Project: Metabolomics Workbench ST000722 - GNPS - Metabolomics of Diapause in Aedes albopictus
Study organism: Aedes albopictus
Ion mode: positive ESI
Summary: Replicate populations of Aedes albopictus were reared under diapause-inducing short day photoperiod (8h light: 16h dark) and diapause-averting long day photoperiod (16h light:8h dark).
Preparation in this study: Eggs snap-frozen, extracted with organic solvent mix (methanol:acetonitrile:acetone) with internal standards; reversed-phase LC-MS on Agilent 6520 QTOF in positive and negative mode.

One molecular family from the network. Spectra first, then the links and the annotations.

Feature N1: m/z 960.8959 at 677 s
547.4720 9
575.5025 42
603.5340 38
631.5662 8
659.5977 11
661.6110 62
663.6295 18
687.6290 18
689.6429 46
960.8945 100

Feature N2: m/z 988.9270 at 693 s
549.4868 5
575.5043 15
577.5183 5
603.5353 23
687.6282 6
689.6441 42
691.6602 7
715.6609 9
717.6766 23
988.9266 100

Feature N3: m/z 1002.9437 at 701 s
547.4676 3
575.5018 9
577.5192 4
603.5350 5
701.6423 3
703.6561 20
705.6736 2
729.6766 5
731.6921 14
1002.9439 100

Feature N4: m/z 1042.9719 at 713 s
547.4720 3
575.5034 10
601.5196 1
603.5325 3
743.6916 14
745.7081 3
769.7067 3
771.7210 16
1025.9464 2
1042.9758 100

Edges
N3 vs N2: delta m/z 14.0167, +CH2
N3 vs N1: delta m/z 42.0478, +C3H6
N4 vs N3: delta m/z 40.0283, +C3H4

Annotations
N3: Main product ions: 731.6921 C48H91O4+, 703.6561 C46H87O4+, 575.5018 C37H67O4+. triacylglycerol; TG 61:2; C64H120O6; [M+NH4]+.
N2: triacylglycerol; TG 60:2; C63H118O6; [M+NH4]+.
N1: Level 3: TG 58:2 | C61H114O6 | [M+NH4]+.
N4: Peaks explained: 771.7210 C51H95O4+, 769.7067 C51H93O4+, 745.7081 C49H93O4+, 743.6916 C49H91O4+, 603.5325 C39H71O4+, 575.5034 C37H67O4+. Ion formula probably C67H128NO6+.
